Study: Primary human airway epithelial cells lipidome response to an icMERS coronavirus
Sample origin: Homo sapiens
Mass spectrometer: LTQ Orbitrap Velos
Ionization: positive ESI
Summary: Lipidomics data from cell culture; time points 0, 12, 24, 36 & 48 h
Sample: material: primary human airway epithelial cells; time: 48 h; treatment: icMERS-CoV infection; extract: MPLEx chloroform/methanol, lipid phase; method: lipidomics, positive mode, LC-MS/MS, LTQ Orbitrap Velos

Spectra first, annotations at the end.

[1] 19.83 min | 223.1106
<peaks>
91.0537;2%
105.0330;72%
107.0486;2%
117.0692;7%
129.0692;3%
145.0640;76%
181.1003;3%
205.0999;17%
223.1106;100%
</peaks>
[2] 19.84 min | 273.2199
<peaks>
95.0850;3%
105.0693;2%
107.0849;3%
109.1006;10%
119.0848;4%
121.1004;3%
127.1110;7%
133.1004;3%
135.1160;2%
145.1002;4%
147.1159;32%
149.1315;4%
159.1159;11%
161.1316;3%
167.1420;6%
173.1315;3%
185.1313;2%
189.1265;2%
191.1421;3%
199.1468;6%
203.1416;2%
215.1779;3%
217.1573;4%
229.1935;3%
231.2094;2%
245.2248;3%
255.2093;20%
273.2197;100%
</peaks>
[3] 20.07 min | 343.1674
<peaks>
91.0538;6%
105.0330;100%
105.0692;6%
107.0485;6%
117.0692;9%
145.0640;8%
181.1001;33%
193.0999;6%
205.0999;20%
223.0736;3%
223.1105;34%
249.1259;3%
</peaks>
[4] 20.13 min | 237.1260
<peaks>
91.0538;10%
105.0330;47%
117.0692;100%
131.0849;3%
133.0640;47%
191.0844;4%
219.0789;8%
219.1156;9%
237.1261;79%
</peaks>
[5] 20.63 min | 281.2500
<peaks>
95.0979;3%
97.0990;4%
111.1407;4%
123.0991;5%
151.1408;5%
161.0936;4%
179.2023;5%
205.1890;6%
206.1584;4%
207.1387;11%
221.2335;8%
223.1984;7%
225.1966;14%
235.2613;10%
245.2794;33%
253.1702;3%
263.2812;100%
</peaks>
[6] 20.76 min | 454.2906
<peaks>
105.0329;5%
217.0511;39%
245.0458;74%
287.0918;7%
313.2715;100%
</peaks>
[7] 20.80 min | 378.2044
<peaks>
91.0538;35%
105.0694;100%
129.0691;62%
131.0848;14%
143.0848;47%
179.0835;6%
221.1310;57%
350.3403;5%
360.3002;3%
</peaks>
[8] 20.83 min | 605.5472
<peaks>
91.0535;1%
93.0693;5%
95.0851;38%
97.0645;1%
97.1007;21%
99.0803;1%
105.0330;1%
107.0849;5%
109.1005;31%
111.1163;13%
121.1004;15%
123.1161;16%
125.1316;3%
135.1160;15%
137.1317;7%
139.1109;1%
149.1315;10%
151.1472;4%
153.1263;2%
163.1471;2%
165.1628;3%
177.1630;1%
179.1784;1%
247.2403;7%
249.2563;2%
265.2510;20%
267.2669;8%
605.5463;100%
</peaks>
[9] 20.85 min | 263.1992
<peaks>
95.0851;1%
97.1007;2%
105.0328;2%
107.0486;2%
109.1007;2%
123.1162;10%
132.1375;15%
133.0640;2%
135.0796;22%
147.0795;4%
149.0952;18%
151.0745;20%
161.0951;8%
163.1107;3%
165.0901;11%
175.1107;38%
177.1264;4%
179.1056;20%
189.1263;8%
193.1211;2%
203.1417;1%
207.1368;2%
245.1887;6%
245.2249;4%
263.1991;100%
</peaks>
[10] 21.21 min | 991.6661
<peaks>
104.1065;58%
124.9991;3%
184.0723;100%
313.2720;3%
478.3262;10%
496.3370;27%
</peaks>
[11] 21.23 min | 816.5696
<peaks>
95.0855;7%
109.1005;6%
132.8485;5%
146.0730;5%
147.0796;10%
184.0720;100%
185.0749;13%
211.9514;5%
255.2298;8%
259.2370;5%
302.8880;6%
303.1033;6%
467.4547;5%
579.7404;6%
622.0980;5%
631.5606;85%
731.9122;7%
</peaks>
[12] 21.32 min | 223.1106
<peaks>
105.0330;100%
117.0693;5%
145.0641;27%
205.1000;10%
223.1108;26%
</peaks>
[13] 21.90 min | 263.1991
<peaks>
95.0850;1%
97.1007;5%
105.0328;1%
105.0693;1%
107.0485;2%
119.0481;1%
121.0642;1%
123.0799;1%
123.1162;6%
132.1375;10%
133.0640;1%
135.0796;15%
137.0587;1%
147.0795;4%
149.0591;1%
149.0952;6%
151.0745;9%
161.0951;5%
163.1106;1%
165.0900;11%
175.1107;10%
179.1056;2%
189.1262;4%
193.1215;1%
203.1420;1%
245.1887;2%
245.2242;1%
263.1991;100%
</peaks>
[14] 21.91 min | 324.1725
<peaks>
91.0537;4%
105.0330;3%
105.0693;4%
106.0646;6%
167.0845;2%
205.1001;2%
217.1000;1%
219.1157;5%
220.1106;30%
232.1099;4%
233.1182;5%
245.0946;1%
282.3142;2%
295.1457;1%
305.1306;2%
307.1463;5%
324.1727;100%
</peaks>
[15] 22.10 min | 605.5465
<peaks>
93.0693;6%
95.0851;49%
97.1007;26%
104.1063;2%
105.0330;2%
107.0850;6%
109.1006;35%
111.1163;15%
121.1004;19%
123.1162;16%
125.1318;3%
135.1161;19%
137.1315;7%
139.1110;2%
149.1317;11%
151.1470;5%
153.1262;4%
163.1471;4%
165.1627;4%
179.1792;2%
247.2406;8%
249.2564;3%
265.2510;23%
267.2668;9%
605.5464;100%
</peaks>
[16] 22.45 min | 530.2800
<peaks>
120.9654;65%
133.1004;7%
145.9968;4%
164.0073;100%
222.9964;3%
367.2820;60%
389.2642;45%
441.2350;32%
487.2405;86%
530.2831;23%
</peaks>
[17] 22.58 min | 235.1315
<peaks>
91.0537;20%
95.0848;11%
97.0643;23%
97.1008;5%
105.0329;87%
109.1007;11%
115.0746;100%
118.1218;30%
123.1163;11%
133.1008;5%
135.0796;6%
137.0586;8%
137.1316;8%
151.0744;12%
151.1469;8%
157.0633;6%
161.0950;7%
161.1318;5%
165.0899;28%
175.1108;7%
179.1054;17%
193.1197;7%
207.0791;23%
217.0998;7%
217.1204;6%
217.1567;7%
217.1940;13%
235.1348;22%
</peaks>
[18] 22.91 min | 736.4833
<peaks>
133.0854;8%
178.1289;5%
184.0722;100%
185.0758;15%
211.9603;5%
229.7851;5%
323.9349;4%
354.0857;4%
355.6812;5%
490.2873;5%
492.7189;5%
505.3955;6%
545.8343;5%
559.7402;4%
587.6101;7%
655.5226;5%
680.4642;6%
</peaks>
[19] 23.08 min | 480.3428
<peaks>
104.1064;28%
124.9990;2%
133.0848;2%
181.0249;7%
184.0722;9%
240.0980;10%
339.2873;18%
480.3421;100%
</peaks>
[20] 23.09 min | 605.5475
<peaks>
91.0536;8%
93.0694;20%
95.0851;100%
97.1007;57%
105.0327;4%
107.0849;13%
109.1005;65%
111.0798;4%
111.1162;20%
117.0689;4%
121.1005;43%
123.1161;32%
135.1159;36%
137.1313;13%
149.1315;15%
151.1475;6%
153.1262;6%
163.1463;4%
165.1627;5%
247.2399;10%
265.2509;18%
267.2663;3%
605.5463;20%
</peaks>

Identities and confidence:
1 (223.1106): Likely formula C16H14O ([M+H]+, ion C16H15O+).
Annotated peaks: 223.1106: C16H15O+ (precursor); 205.0999: C16H13+ (loss of H2O); 145.0640: C10H9O+ (loss of C6H6); 129.0692: C10H9+ (loss of C6H6O); 117.0692: C9H9+ (loss of C7H6O); 105.0330: C7H5O+ (loss of C9H10)
2 (273.2199): Ion formula C19H29O+; adduct and structure open.
Annotated peaks: 273.2197: C19H29O+ (precursor); 255.2093: C19H27+ (loss of H2O); 245.2248: C18H29+ (loss of CO); 231.2094: C17H27+ (loss of C2H2O); 229.1935: C17H25+ (loss of C2H4O); 217.1573: C15H21O+ (loss of C4H8); 215.1779: C16H23+ (loss of C3H6O); 203.1416: C14H19O+ (loss of C5H10); 199.1468: C15H19+ (loss of C4H10O); 191.1421: C13H19O+ (loss of C6H10); 189.1265: C13H17O+ (loss of C6H12); 185.1313: C14H17+ (loss of C5H12O); 173.1315: C13H17+ (loss of C6H12O); 167.1420: C11H19O+ (loss of C8H10); 161.1316: C12H17+ (loss of C7H12O); 159.1159: C12H15+ (loss of C7H14O); 149.1315: C11H17+ (loss of C8H12O); 147.1159: C11H15+ (loss of C8H14O); 145.1002: C11H13+ (loss of C8H16O); 135.1160: C10H15+ (loss of C9H14O); 133.1004: C10H13+ (loss of C9H16O); 127.1110: C8H15O+ (loss of C11H14); 121.1004: C9H13+ (loss of C10H16O); 119.0848: C9H11+ (loss of C10H18O); 109.1006: C8H13+ (loss of C11H16O); 107.0849: C8H11+ (loss of C11H18O); 105.0693: C8H9+ (loss of C11H20O); 95.0850: C7H11+ (loss of C12H18O)
3 (343.1674): Ion formula probably C24H23O2+.
Annotated peaks: 223.1105: C16H15O+ (loss of C8H8O); 205.0999: C16H13+ (loss of C8H10O2); 193.0999: C15H13+ (loss of C9H10O2); 181.1001: C14H13+ (loss of C10H10O2); 145.0640: C10H9O+ (loss of C14H14O); 117.0692: C9H9+; 107.0485: C7H7O+; 105.0692: C8H9+; 105.0330: C7H5O+; 91.0538: C7H7+
4 (237.1260): Ion formula C17H17O+; adduct and structure open.
Annotated peaks: 237.1261: C17H17O+ (precursor); 219.1156: C17H15+ (loss of H2O); 191.0844: C15H11+ (loss of C2H6O); 133.0640: C9H9O+ (loss of C8H8); 117.0692: C9H9+ (loss of C8H8O); 105.0330: C7H5O+ (loss of C10H12); 91.0538: C7H7+ (loss of C10H10O)
Chance of each structure: 1-Pentanone, 3-hydroxy-1,5-diphenyl-, O=C(CC(O)CCc1ccccc1)c1ccccc1 as [M+H-H2O]+ (11%); 1,5-diphenylpent-4-en-1-one, O=C(CCC=Cc1ccccc1)c1ccccc1 as [M+H]+ (6%); 1,3-diphenylpent-4-en-1-one, C=CC(CC(=O)c1ccccc1)c1ccccc1 as [M+H]+ (5%); not listed (78%)
5 (281.2500): Not annotated.
6 (454.2906): Fragments are those of a lysophosphatidylethanolamine. Mass fits LPE 16:0, C21H44NO7P, as [M+H]+.
Annotated peaks: 313.2715: C19H37O3+ (loss of C2H8NO4P); 105.0329: C7H5O+
7 (378.2044): Likely formula C24H24O3 ([M+NH4]+, ion C24H28NO3+).
Annotated peaks: 221.1310: C17H17+ (loss of C7H11NO3); 179.0835: C14H11+ (loss of C10H17NO3); 143.0848: C11H11+; 131.0848: C10H11+; 129.0691: C10H9+; 105.0694: C8H9+; 91.0538: C7H7+
8 (605.5472): Likely formula C39H74O5 ([M+H-H2O]+, ion C39H73O4+). Class: Glycerolipids.
Annotated peaks: 605.5463: C39H73O4+ (precursor); 267.2669: C18H35O+; 265.2510: C18H33O+; 249.2563: C18H33+; 247.2403: C18H31+; 165.1628: C12H21+; 163.1471: C12H19+; 153.1263: C10H17O+; 151.1472: C11H19+; 149.1315: C11H17+; 137.1317: C10H17+; 135.1160: C10H15+; 125.1316: C9H17+; 123.1161: C9H15+; 121.1004: C9H13+; 111.1163: C8H15+; 109.1005: C8H13+; 107.0849: C8H11+; 97.1007: C7H13+; 95.0851: C7H11+; 93.0693: C7H9+
9 (263.1992): Ion formula C17H27O2+; adduct and structure open.
Annotated peaks: 263.1991: C17H27O2+ (precursor); 245.1887: C17H25O+ (loss of H2O); 207.1368: C13H19O2+ (loss of C4H8); 193.1211: C12H17O2+ (loss of C5H10); 189.1263: C13H17O+ (loss of C4H10O); 179.1056: C11H15O2+ (loss of C6H12); 177.1264: C12H17O+ (loss of C5H10O); 175.1107: C12H15O+ (loss of C5H12O); 165.0901: C10H13O2+ (loss of C7H14); 163.1107: C11H15O+ (loss of C6H12O); 161.0951: C11H13O+ (loss of C6H14O); 151.0745: C9H11O2+ (loss of C8H16); 149.0952: C10H13O+ (loss of C7H14O); 147.0795: C10H11O+ (loss of C7H16O); 135.0796: C9H11O+ (loss of C8H16O); 133.0640: C9H9O+ (loss of C8H18O); 123.1162: C9H15+ (loss of C8H12O2); 107.0486: C7H7O+ (loss of C10H20O); 105.0328: C7H5O+ (loss of C10H22O); 97.1007: C7H13+ (loss of C10H14O2)
10 (991.6661): Ion formula C48H101N2O14P2+; adduct and structure open. Class: Glycerophospholipids.
Annotated peaks: 184.0723: C5H15NO4P+; 104.1065: C5H14NO+
11 (816.5696): phosphatidylserine; PS 38:2; C44H82NO10P; [M+H]+.
Annotated peaks: 631.5606: C41H75O4+ (loss of C3H8NO6P); 255.2298: C16H31O2+; 147.0796: C10H11O+; 109.1005: C8H13+; 95.0855: C7H11+
12 (223.1106): Likely formula C16H14O ([M+H]+, ion C16H15O+).
Annotated peaks: 223.1108: C16H15O+ (precursor); 205.1000: C16H13+ (loss of H2O); 145.0641: C10H9O+ (loss of C6H6); 117.0693: C9H9+ (loss of C7H6O); 105.0330: C7H5O+ (loss of C9H10)
Chance of each structure for C16H14O [M+H]+: Dypnone, CC(=CC(=O)c1ccccc1)c1ccccc1 (14%); 2-methyl-1,3-diphenylprop-2-en-1-one, CC(=Cc1ccccc1)C(=O)c1ccccc1 (4%); not listed (82%)
13 (263.1991): Ion formula C17H27O2+; adduct and structure open.
Annotated peaks: 263.1991: C17H27O2+ (precursor); 245.1887: C17H25O+ (loss of H2O); 203.1420: C14H19O+ (loss of C3H8O); 193.1215: C12H17O2+ (loss of C5H10); 189.1262: C13H17O+ (loss of C4H10O); 179.1056: C11H15O2+ (loss of C6H12); 175.1107: C12H15O+ (loss of C5H12O); 165.0900: C10H13O2+ (loss of C7H14); 163.1106: C11H15O+ (loss of C6H12O); 161.0951: C11H13O+ (loss of C6H14O); 151.0745: C9H11O2+ (loss of C8H16); 149.0952: C10H13O+ (loss of C7H14O); 149.0591: C9H9O2+ (loss of C8H18); 147.0795: C10H11O+ (loss of C7H16O); 137.0587: C8H9O2+ (loss of C9H18); 135.0796: C9H11O+ (loss of C8H16O); 133.0640: C9H9O+ (loss of C8H18O); 123.1162: C9H15+ (loss of C8H12O2); 123.0799: C8H11O+ (loss of C9H16O); 119.0481: C8H7O+ (loss of C9H20O); 107.0485: C7H7O+ (loss of C10H20O); 105.0328: C7H5O+ (loss of C10H22O); 97.1007: C7H13+ (loss of C10H14O2); 95.0850: C7H11+ (loss of C10H16O2)
14 (324.1725): Ion formula C24H22N+; adduct and structure open.
Annotated peaks: 324.1727: C24H22N+ (precursor); 307.1463: C24H19+ (loss of NH3); 295.1457: C23H19+ (loss of CH3N); 233.1182: C17H15N+•; 232.1099: C17H14N+ (loss of C7H8); 220.1106: C16H14N+ (loss of C8H8); 219.1157: C17H15+ (loss of C7H7N); 205.1001: C16H13+ (loss of C8H9N); 167.0845: C13H11+ (loss of C11H11N); 106.0646: C7H8N+; 105.0693: C8H9+; 91.0537: C7H7+
15 (605.5465): Likely formula C39H74O5 ([M+H-H2O]+, ion C39H73O4+).
Annotated peaks: 605.5464: C39H73O4+ (precursor); 267.2668: C18H35O+; 265.2510: C18H33O+; 249.2564: C18H33+; 247.2406: C18H31+; 165.1627: C12H21+; 163.1471: C12H19+; 153.1262: C10H17O+; 151.1470: C11H19+; 149.1317: C11H17+; 139.1110: C9H15O+; 137.1315: C10H17+; 135.1161: C10H15+; 125.1318: C9H17+; 123.1162: C9H15+; 121.1004: C9H13+; 111.1163: C8H15+; 109.1006: C8H13+; 107.0850: C8H11+; 97.1007: C7H13+; 95.0851: C7H11+; 93.0693: C7H9+
16 (530.2800): Likely formula C24H46NO8P ([M+Na]+, ion C24H46NNaO8P+). Class: Glycerophospholipids.
Annotated peaks: 530.2831: C24H46NNaO8P+ (precursor); 487.2405: C22H41NaO8P+ (loss of C2H5N); 389.2642: C22H38NaO4+ (loss of C2H8NO4P); 367.2820: C22H39O4+ (loss of C2H7NNaO4P); 164.0073: C2H8NNaO4P+; 145.9968: C2H6NNaO3P+; 133.1004: C10H13+
Chance of each structure for C24H46NO8P [M+Na]+: CCCCCCCCC=CCCCCCCCC(=O)OCC(COP(=O)(O)OCCN)OC=O (in silico) (7%); CCCCCCCCC=CCCCCCCCC(=O)OC(COC=O)COP(=O)(O)OCCN (in silico) (5%); not listed (88%)
17 (235.1315): Likely formula C14H18O3 ([M+H]+, ion C14H19O3+).
Annotated peaks: 217.1204: C14H17O2+ (loss of H2O); 179.1054: C11H15O2+ (loss of C3H4O); 175.1108: C12H15O+ (loss of C2H4O2); 165.0899: C10H13O2+ (loss of C4H6O); 161.1318: C12H17+ (loss of C2H2O3); 161.0950: C11H13O+ (loss of C3H6O2); 157.0633: C11H9O+ (loss of C3H10O2); 151.1469: C11H19+ (loss of C3O3); 151.0744: C9H11O2+ (loss of C5H8O); 137.1316: C10H17+ (loss of C4H2O3); 137.0586: C8H9O2+ (loss of C6H10O); 135.0796: C9H11O+ (loss of C5H8O2); 133.1008: C10H13+ (loss of C4H6O3); 123.1163: C9H15+ (loss of C5H4O3); 115.0746: C6H11O2+ (loss of C8H8O); 109.1007: C8H13+ (loss of C6H6O3); 105.0329: C7H5O+ (loss of C7H14O2); 97.1008: C7H13+ (loss of C7H6O3); 97.0643: C6H9O+ (loss of C8H10O2); 95.0848: C7H11+ (loss of C7H8O3); 91.0537: C7H7+ (loss of C7H12O3)
Chance of each structure for C14H18O3 [M+H]+: O=C(O)C(O)(c1ccccc1)C1CCCCC1 (11%); not listed (89%)
18 (736.4833): Formula only (level 4): ion C41H71NO8P+; adduct uncertain.
Annotated peaks: 680.4642: C38H67NO7P+ (loss of C3H4O); 490.2873: C24H45NO7P+; 354.0857: C19H17NO4P+; 184.0722: C5H15NO4P+
19 (480.3428): Likely formula C24H50NO6P ([M+H]+, ion C24H51NO6P+). Class: Glycerophospholipids.
Annotated peaks: 480.3421: C24H51NO6P+ (precursor); 339.2873: C21H39O3+ (loss of C3H12NO3P); 240.0980: C8H19NO5P+; 184.0722: C5H15NO4P+; 181.0249: C5H10O5P+; 124.9990: C2H6O4P+; 104.1064: C5H14NO+
20 (605.5475): Ion formula C39H73O4+; adduct and structure open. Class: Glycerolipids.
Annotated peaks: 605.5463: C39H73O4+ (precursor); 265.2509: C18H33O+; 247.2399: C18H31+; 165.1627: C12H21+; 163.1463: C12H19+; 153.1262: C10H17O+; 151.1475: C11H19+; 149.1315: C11H17+; 137.1313: C10H17+; 135.1159: C10H15+; 123.1161: C9H15+; 121.1005: C9H13+; 111.1162: C8H15+; 109.1005: C8H13+; 107.0849: C8H11+; 97.1007: C7H13+; 95.0851: C7H11+; 93.0694: C7H9+; 91.0536: C7H7+
